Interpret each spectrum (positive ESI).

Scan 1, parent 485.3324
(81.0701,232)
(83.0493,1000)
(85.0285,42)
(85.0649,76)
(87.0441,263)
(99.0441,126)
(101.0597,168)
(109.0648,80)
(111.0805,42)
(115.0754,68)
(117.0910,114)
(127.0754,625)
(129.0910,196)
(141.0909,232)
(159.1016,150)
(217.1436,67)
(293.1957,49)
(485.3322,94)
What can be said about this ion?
Likely formula C23H48O10 ([M+H]+, ion C23H49O10+). Likely class: Organooxygen compounds. RT 6.2 min.
Peak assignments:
81.0701 = C6H9+
83.0493 = C5H7O+
85.0285 = C4H5O2+
85.0649 = C5H9O+
87.0441 = C4H7O2+
99.0441 = C5H7O2+
101.0597 = C5H9O2+
109.0648 = C7H9O+
111.0805 = C7H11O+
115.0754 = C6H11O2+
117.0910 = C6H13O2+
127.0754 = C7H11O2+
129.0910 = C7H13O2+
141.0909 = C8H13O2+
159.1016 = C8H15O3+
217.1436 = C11H21O4+
293.1957 = C14H29O6+
485.3322 = C23H49O10+ precursor

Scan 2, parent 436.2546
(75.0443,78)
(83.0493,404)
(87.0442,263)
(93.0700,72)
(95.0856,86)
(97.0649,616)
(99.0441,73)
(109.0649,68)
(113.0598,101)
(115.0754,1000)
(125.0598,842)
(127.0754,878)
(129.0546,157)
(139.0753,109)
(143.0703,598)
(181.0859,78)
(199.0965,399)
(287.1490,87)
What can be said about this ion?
Likely formula C20H34O9 ([M+NH4]+, ion C20H38NO9+). RT 6.0 min.
Peak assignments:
75.0443 = C3H7O2+
83.0493 = C5H7O+
87.0442 = C4H7O2+
93.0700 = C7H9+
95.0856 = C7H11+
97.0649 = C6H9O+
99.0441 = C5H7O2+
109.0649 = C7H9O+
113.0598 = C6H9O2+
115.0754 = C6H11O2+
125.0598 = C7H9O2+
127.0754 = C7H11O2+
129.0546 = C6H9O3+
139.0753 = C8H11O2+
143.0703 = C7H11O3+
181.0859 = C10H13O3+
199.0965 = C10H15O4+
287.1490 = C14H23O6+

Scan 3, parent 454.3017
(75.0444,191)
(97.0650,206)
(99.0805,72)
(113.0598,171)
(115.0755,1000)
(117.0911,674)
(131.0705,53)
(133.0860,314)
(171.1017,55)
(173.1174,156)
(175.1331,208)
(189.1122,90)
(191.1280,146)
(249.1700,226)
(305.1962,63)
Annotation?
Tentative composition C21H44NO9+. RT 6.7 min.
Peak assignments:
75.0444 = C3H7O2+
97.0650 = C6H9O+
99.0805 = C6H11O+
113.0598 = C6H9O2+
115.0755 = C6H11O2+
117.0911 = C6H13O2+
131.0705 = C6H11O3+
133.0860 = C6H13O3+
171.1017 = C9H15O3+
173.1174 = C9H17O3+
175.1331 = C9H19O3+
189.1122 = C9H17O4+
191.1280 = C9H19O4+
249.1700 = C12H25O5+
305.1962 = C15H29O6+

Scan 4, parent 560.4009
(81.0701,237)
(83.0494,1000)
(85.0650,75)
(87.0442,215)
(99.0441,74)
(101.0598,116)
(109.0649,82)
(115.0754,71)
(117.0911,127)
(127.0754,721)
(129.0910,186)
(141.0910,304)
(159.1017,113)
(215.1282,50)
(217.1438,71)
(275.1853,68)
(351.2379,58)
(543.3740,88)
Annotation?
Likely formula C26H54O11 ([M+NH4]+, ion C26H58NO11+). RT 6.8 min.
Peak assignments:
81.0701 = C6H9+
83.0494 = C5H7O+
85.0650 = C5H9O+
87.0442 = C4H7O2+
99.0441 = C5H7O2+
101.0598 = C5H9O2+
109.0649 = C7H9O+
115.0754 = C6H11O2+
117.0911 = C6H13O2+
127.0754 = C7H11O2+
129.0910 = C7H13O2+
141.0910 = C8H13O2+
159.1017 = C8H15O3+
215.1282 = C11H19O4+
217.1438 = C11H21O4+
275.1853 = C14H27O5+
543.3740 = C26H55O11+ loss of NH3

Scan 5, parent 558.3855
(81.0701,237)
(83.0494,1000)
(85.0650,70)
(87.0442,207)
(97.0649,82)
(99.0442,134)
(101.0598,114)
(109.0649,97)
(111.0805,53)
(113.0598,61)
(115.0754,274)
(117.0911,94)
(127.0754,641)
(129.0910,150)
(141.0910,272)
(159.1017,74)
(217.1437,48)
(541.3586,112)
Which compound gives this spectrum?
Likely formula C26H52O11 ([M+NH4]+, ion C26H56NO11+). RT 6.8 min.
Peak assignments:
81.0701 = C6H9+
83.0494 = C5H7O+
85.0650 = C5H9O+
87.0442 = C4H7O2+
97.0649 = C6H9O+
99.0442 = C5H7O2+
101.0598 = C5H9O2+
109.0649 = C7H9O+
111.0805 = C7H11O+
113.0598 = C6H9O2+
115.0754 = C6H11O2+
117.0911 = C6H13O2+
127.0754 = C7H11O2+
129.0910 = C7H13O2+
141.0910 = C8H13O2+
159.1017 = C8H15O3+
217.1437 = C11H21O4+
541.3586 = C26H53O11+ loss of NH3

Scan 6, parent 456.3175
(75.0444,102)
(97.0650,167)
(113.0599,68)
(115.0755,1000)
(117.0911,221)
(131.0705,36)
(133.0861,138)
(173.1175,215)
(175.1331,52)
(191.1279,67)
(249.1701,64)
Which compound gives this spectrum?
Likely formula C21H42O9 ([M+NH4]+, ion C21H46NO9+). RT 6.5 min.
Peak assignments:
75.0444 = C3H7O2+
97.0650 = C6H9O+
113.0599 = C6H9O2+
115.0755 = C6H11O2+
117.0911 = C6H13O2+
133.0861 = C6H13O3+
173.1175 = C9H17O3+
175.1331 = C9H19O3+
191.1279 = C9H19O4+
249.1701 = C12H25O5+

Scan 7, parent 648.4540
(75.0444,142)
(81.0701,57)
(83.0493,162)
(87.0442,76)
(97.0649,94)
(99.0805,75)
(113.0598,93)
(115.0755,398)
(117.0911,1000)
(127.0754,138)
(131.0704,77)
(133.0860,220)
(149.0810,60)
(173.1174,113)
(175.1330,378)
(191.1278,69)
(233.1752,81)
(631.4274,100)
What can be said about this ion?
Likely formula C30H62O13 ([M+NH4]+, ion C30H66NO13+). RT 6.9 min.
Peak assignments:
75.0444 = C3H7O2+
81.0701 = C6H9+
83.0493 = C5H7O+
87.0442 = C4H7O2+
97.0649 = C6H9O+
99.0805 = C6H11O+
113.0598 = C6H9O2+
115.0755 = C6H11O2+
117.0911 = C6H13O2+
127.0754 = C7H11O2+
131.0704 = C6H11O3+
133.0860 = C6H13O3+
149.0810 = C6H13O4+
173.1174 = C9H17O3+
175.1330 = C9H19O3+
191.1278 = C9H19O4+
233.1752 = C12H25O4+
631.4274 = C30H63O13+ loss of NH3

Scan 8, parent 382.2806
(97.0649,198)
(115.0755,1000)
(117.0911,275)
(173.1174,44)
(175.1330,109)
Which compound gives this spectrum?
Likely formula C18H36O7 ([M+NH4]+, ion C18H40NO7+). Likely class: Organooxygen compounds. RT 6.4 min.
Peak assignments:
97.0649 = C6H9O+
115.0755 = C6H11O2+
117.0911 = C6H13O2+
173.1174 = C9H17O3+
175.1330 = C9H19O3+
Possible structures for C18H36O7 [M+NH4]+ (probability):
CC(O)COC(C)COC(C)COC(C)COC(C)COCC1CO1 (in silico) (0.07)
CC(O)COC(C)COCC(C)OCC(C)OCC1COC(C)(C)O1 (0.04)
CC(=O)COCC(C)OCC(C)OCC(C)OCC(C)OCC(C)O (in silico) (0.03)
none of these (0.86)

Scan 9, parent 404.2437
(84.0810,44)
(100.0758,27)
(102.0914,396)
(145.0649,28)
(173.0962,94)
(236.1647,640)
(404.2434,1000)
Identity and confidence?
Likely formula C23H33NO5 ([M+H]+, ion C23H34NO5+). RT 6.5 min.
Peak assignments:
84.0810 = C5H10N+
100.0758 = C5H10NO+
102.0914 = C5H12NO+
145.0649 = C10H9O+
173.0962 = C12H13O+
236.1647 = C14H22NO2+
404.2434 = C23H34NO5+ precursor
Possible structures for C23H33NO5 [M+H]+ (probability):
CN(C)CC(O)COc1ccc(C(C)(C)c2ccc(OCC(O)CO)cc2)cc1 (in silico) (0.14)
CCNCC(O)COc1ccc(C(C)(C)c2ccc(OCC(O)CO)cc2)cc1 (in silico) (0.07)
none of these (0.79)

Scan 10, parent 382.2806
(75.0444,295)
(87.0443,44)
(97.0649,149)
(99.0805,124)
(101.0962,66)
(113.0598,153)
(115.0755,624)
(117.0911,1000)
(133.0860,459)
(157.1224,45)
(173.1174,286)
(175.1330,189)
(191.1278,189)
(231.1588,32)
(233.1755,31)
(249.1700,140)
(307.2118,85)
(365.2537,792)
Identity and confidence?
Likely formula C18H36O7 ([M+NH4]+, ion C18H40NO7+). RT 6.8 min.
Peak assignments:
75.0444 = C3H7O2+
87.0443 = C4H7O2+
97.0649 = C6H9O+
99.0805 = C6H11O+
101.0962 = C6H13O+
113.0598 = C6H9O2+
115.0755 = C6H11O2+
117.0911 = C6H13O2+
133.0860 = C6H13O3+
157.1224 = C9H17O2+
173.1174 = C9H17O3+
175.1330 = C9H19O3+
191.1278 = C9H19O4+
249.1700 = C12H25O5+
307.2118 = C15H31O6+ loss of C3H9NO
365.2537 = C18H37O7+ loss of NH3

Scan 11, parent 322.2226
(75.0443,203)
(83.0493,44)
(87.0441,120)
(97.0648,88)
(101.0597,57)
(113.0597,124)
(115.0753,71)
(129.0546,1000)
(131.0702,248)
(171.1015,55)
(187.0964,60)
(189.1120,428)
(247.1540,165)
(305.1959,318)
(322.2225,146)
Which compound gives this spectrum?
Likely formula C15H28O6 ([M+NH4]+, ion C15H32NO6+). RT 6.1 min.
Peak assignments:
75.0443 = C3H7O2+
83.0493 = C5H7O+
87.0441 = C4H7O2+
97.0648 = C6H9O+
101.0597 = C5H9O2+
113.0597 = C6H9O2+
115.0753 = C6H11O2+
129.0546 = C6H9O3+
131.0702 = C6H11O3+
171.1015 = C9H15O3+
189.1120 = C9H17O4+
247.1540 = C12H23O5+ loss of C3H9NO
305.1959 = C15H29O6+ loss of NH3
322.2225 = C15H32NO6+ precursor

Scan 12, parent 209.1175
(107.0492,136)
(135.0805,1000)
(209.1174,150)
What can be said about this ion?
Ion formula C12H17O3+; adduct and structure open. Possibly formed in the source. RT 6.7 min.
Peak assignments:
107.0492 = C7H7O+
135.0805 = C9H11O+ loss of C3H6O2
209.1174 = C12H17O3+ precursor

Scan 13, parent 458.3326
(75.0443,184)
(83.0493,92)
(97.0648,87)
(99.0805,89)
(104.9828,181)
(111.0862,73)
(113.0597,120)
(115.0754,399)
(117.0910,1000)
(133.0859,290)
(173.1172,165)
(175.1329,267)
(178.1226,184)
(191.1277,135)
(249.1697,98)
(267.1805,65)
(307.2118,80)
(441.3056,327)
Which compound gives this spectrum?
Likely formula C21H44O9 ([M+NH4]+, ion C21H48NO9+). RT 6.1 min.
Peak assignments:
75.0443 = C3H7O2+
83.0493 = C5H7O+
97.0648 = C6H9O+
99.0805 = C6H11O+
104.9828 = C2HO5+
113.0597 = C6H9O2+
115.0754 = C6H11O2+
117.0910 = C6H13O2+
133.0859 = C6H13O3+
173.1172 = C9H17O3+
175.1329 = C9H19O3+
178.1226 = C11H16NO+
191.1277 = C9H19O4+
249.1697 = C12H25O5+
267.1805 = C12H27O6+
441.3056 = C21H45O9+ loss of NH3

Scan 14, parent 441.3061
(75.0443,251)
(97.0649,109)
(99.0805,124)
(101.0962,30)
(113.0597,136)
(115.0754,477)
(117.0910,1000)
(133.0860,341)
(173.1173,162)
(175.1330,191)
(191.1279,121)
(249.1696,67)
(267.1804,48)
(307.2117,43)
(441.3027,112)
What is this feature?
Likely formula C21H44O9 ([M+H]+, ion C21H45O9+). Likely class: Organooxygen compounds. RT 6.1 min.
Peak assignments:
75.0443 = C3H7O2+
97.0649 = C6H9O+
99.0805 = C6H11O+
113.0597 = C6H9O2+
115.0754 = C6H11O2+
117.0910 = C6H13O2+
133.0860 = C6H13O3+
173.1173 = C9H17O3+
175.1330 = C9H19O3+
191.1279 = C9H19O4+
249.1696 = C12H25O5+
267.1804 = C12H27O6+
307.2117 = C15H31O6+
441.3027 = C21H45O9+ precursor

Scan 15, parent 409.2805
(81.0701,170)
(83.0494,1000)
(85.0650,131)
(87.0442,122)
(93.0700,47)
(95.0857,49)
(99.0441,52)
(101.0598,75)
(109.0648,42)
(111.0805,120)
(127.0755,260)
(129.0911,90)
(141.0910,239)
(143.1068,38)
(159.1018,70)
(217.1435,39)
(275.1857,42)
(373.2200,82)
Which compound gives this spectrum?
Likely formula C20H40O8 ([M+H]+, ion C20H41O8+). Likely class: Organooxygen compounds. RT 6.9 min.
Peak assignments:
81.0701 = C6H9+
83.0494 = C5H7O+
85.0650 = C5H9O+
87.0442 = C4H7O2+
93.0700 = C7H9+
95.0857 = C7H11+
99.0441 = C5H7O2+
101.0598 = C5H9O2+
109.0648 = C7H9O+
111.0805 = C7H11O+
127.0755 = C7H11O2+
129.0911 = C7H13O2+
141.0910 = C8H13O2+
159.1018 = C8H15O3+
275.1857 = C14H27O5+

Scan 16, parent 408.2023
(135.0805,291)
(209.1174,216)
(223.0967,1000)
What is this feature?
Likely formula C21H26O7 ([M+NH4]+, ion C21H30NO7+). Likely class: Benzene and substituted derivatives. RT 6.8 min.
Peak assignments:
135.0805 = C9H11O+
209.1174 = C12H17O3+
223.0967 = C12H15O4+
Possible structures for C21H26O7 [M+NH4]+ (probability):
CC(C)(c1ccc(OCC(O)CO)cc1)c1ccc(OCC(O)C(=O)O)cc1 (in silico) (0.23)
none of these (0.77)

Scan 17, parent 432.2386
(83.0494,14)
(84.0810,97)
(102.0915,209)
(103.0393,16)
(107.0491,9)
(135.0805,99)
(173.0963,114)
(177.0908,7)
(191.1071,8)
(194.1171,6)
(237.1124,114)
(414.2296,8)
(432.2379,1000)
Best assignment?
Likely formula C24H33NO6 ([M+H]+, ion C24H34NO6+). Likely class: Benzene and substituted derivatives. RT 6.7 min.
Peak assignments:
83.0494 = C5H7O+
84.0810 = C5H10N+
102.0915 = C5H12NO+
103.0393 = C4H7O3+
107.0491 = C7H7O+
135.0805 = C9H11O+
173.0963 = C12H13O+
237.1124 = C13H17O4+
432.2379 = C24H34NO6+ precursor

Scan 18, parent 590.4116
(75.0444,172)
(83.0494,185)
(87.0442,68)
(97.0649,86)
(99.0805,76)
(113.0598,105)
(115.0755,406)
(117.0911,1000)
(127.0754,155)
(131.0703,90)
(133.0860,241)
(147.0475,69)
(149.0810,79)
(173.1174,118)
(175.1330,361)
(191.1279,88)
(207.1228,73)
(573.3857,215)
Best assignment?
Likely formula C27H56O12 ([M+NH4]+, ion C27H60NO12+). RT 6.4 min.
Peak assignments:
75.0444 = C3H7O2+
83.0494 = C5H7O+
87.0442 = C4H7O2+
97.0649 = C6H9O+
99.0805 = C6H11O+
113.0598 = C6H9O2+
115.0755 = C6H11O2+
117.0911 = C6H13O2+
127.0754 = C7H11O2+
131.0703 = C6H11O3+
133.0860 = C6H13O3+
149.0810 = C6H13O4+
173.1174 = C9H17O3+
175.1330 = C9H19O3+
191.1279 = C9H19O4+
207.1228 = C9H19O5+
573.3857 = C27H57O12+ loss of NH3

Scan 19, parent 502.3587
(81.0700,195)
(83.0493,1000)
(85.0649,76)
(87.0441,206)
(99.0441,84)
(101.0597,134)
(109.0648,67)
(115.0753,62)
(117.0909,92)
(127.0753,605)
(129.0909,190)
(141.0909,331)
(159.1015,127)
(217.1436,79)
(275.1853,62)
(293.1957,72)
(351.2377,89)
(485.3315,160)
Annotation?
Likely formula C23H48O10 ([M+NH4]+, ion C23H52NO10+). RT 6.2 min.
Peak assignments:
81.0700 = C6H9+
83.0493 = C5H7O+
85.0649 = C5H9O+
87.0441 = C4H7O2+
99.0441 = C5H7O2+
101.0597 = C5H9O2+
109.0648 = C7H9O+
115.0753 = C6H11O2+
117.0909 = C6H13O2+
127.0753 = C7H11O2+
129.0909 = C7H13O2+
141.0909 = C8H13O2+
159.1015 = C8H15O3+
217.1436 = C11H21O4+
275.1853 = C14H27O5+
485.3315 = C23H49O10+ loss of NH3

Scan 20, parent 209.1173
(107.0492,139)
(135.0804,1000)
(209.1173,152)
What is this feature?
Ion formula C12H17O3+; adduct and structure open. Possibly formed in the source. RT 6.2 min.
Peak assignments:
107.0492 = C7H7O+
135.0804 = C9H11O+ loss of C3H6O2
209.1173 = C12H17O3+ precursor

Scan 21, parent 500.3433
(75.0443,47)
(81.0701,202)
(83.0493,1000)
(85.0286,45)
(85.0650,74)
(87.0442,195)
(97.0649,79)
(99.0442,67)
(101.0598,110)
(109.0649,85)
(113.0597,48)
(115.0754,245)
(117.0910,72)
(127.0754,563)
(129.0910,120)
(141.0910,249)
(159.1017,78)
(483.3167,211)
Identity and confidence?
Likely formula C23H46O10 ([M+NH4]+, ion C23H50NO10+). RT 6.3 min.
Peak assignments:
75.0443 = C3H7O2+
81.0701 = C6H9+
83.0493 = C5H7O+
85.0286 = C4H5O2+
85.0650 = C5H9O+
87.0442 = C4H7O2+
97.0649 = C6H9O+
99.0442 = C5H7O2+
101.0598 = C5H9O2+
109.0649 = C7H9O+
113.0597 = C6H9O2+
115.0754 = C6H11O2+
117.0910 = C6H13O2+
127.0754 = C7H11O2+
129.0910 = C7H13O2+
141.0910 = C8H13O2+
159.1017 = C8H15O3+
483.3167 = C23H47O10+ loss of NH3

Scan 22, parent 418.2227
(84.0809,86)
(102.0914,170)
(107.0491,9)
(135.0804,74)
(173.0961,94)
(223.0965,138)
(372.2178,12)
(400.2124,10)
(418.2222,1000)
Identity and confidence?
Ion formula C23H32NO6+; adduct and structure open. Likely class: Benzene and substituted derivatives. RT 6.0 min.
Peak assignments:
84.0809 = C5H10N+
102.0914 = C5H12NO+
107.0491 = C7H7O+
135.0804 = C9H11O+
173.0961 = C12H13O+
223.0965 = C12H15O4+
372.2178 = C22H30NO4+ loss of CH2O2
400.2124 = C23H30NO5+ loss of H2O
418.2222 = C23H32NO6+ precursor

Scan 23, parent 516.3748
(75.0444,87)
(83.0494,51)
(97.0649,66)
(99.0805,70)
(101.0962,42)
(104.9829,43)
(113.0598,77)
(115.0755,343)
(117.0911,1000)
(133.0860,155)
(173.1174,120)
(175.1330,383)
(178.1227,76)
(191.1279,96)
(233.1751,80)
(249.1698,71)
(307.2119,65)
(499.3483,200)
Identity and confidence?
Likely formula C24H50O10 ([M+NH4]+, ion C24H54NO10+). RT 6.7 min.
Peak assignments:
75.0444 = C3H7O2+
83.0494 = C5H7O+
97.0649 = C6H9O+
99.0805 = C6H11O+
101.0962 = C6H13O+
104.9829 = C2HO5+
113.0598 = C6H9O2+
115.0755 = C6H11O2+
117.0911 = C6H13O2+
133.0860 = C6H13O3+
173.1174 = C9H17O3+
175.1330 = C9H19O3+
178.1227 = C11H16NO+
191.1279 = C9H19O4+
233.1751 = C12H25O4+
249.1698 = C12H25O5+
499.3483 = C24H51O10+ loss of NH3

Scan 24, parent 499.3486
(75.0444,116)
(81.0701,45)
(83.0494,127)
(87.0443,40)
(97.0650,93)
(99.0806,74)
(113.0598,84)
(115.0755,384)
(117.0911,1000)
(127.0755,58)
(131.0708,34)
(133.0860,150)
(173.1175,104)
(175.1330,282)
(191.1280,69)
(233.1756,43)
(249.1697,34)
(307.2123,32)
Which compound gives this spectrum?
Likely formula C24H50O10 ([M+H]+, ion C24H51O10+). RT 6.7 min.
Peak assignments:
75.0444 = C3H7O2+
81.0701 = C6H9+
83.0494 = C5H7O+
87.0443 = C4H7O2+
97.0650 = C6H9O+
99.0806 = C6H11O+
113.0598 = C6H9O2+
115.0755 = C6H11O2+
117.0911 = C6H13O2+
127.0755 = C7H11O2+
133.0860 = C6H13O3+
173.1175 = C9H17O3+
175.1330 = C9H19O3+
191.1280 = C9H19O4+
233.1756 = C12H25O4+

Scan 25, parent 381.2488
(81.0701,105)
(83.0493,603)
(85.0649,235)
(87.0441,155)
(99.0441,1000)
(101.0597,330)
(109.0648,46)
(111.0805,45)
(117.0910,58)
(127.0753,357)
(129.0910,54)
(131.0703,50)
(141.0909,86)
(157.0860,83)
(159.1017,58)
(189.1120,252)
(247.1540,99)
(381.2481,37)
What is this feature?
Likely formula C18H36O8 ([M+H]+, ion C18H37O8+). RT 6.0 min.
Peak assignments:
81.0701 = C6H9+
83.0493 = C5H7O+
85.0649 = C5H9O+
87.0441 = C4H7O2+
99.0441 = C5H7O2+
101.0597 = C5H9O2+
109.0648 = C7H9O+
111.0805 = C7H11O+
117.0910 = C6H13O2+
127.0753 = C7H11O2+
129.0910 = C7H13O2+
131.0703 = C6H11O3+
141.0909 = C8H13O2+
157.0860 = C8H13O3+
159.1017 = C8H15O3+
189.1120 = C9H17O4+
247.1540 = C12H23O5+
381.2481 = C18H37O8+ precursor

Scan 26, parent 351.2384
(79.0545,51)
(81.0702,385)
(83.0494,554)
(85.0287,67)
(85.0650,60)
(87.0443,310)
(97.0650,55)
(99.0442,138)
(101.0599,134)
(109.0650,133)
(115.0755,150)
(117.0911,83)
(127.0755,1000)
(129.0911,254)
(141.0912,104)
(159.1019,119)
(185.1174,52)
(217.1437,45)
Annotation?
Likely formula C17H34O7 ([M+H]+, ion C17H35O7+). RT 6.7 min.
Peak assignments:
79.0545 = C6H7+
81.0702 = C6H9+
83.0494 = C5H7O+
85.0287 = C4H5O2+
85.0650 = C5H9O+
87.0443 = C4H7O2+
97.0650 = C6H9O+
99.0442 = C5H7O2+
101.0599 = C5H9O2+
109.0650 = C7H9O+
115.0755 = C6H11O2+
117.0911 = C6H13O2+
127.0755 = C7H11O2+
129.0911 = C7H13O2+
141.0912 = C8H13O2+
159.1019 = C8H15O3+
185.1174 = C10H17O3+
217.1437 = C11H21O4+

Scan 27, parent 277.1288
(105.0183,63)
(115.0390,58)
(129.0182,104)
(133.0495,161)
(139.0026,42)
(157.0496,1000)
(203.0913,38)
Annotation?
C12H20O7, seen as [M+H]+. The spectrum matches Triethyl citrate, CCOC(=O)CC(O)(CC(=O)OCC)C(=O)OCC (MSI level 2). A positional isomer or stereoisomer could give the same spectrum. Class: Organic acids and derivatives > Carboxylic acids and derivatives. RT 6.9 min.
Peak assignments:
105.0183 = C3H5O4+
115.0390 = C5H7O3+
129.0182 = C5H5O4+
133.0495 = C5H9O4+
157.0496 = C7H9O4+
203.0913 = C9H15O5+ loss of C3H6O2

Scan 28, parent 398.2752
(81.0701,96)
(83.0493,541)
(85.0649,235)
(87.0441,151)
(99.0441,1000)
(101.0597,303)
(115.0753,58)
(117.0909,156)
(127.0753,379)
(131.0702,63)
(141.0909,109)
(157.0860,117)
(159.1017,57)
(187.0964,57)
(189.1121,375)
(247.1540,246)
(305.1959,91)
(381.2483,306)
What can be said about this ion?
Likely formula C18H36O8 ([M+NH4]+, ion C18H40NO8+). RT 6.1 min.
Peak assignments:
81.0701 = C6H9+
83.0493 = C5H7O+
85.0649 = C5H9O+
87.0441 = C4H7O2+
99.0441 = C5H7O2+
101.0597 = C5H9O2+
115.0753 = C6H11O2+
117.0909 = C6H13O2+
127.0753 = C7H11O2+
131.0702 = C6H11O3+
141.0909 = C8H13O2+
157.0860 = C8H13O3+
159.1017 = C8H15O3+
187.0964 = C9H15O4+
189.1121 = C9H17O4+
305.1959 = C15H29O6+ loss of C3H11NO2
381.2483 = C18H37O8+ loss of NH3

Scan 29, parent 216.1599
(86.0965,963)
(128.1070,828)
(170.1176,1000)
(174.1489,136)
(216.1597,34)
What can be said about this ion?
Putatively Ethyl 3-(N-butylacetamido)propionate (C11H21NO3, [M+H]+): CCCCN(CCC(=O)OCC)C(C)=O. Compound class: Organic acids and derivatives > Carboxylic acids and derivatives. RT 7.0 min.
Peak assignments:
86.0965 = C5H12N+
128.1070 = C7H14NO+ (*CN(CCCC)C(C)=O)
170.1176 = C9H16NO2+ loss of C2H6O
174.1489 = C9H20NO2+ loss of C2H2O
216.1597 = C11H22NO3+ precursor

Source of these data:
Source given for the study: environmental samples
Acquired on: Q Exactive
Preparation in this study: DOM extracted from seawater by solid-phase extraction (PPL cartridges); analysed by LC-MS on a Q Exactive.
Setting: coral reef
Extract: solid-phase extraction (PPL)
Method: Q Exactive LC-MS
Material: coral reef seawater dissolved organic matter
Title: DOM - Curacao Coral Reef
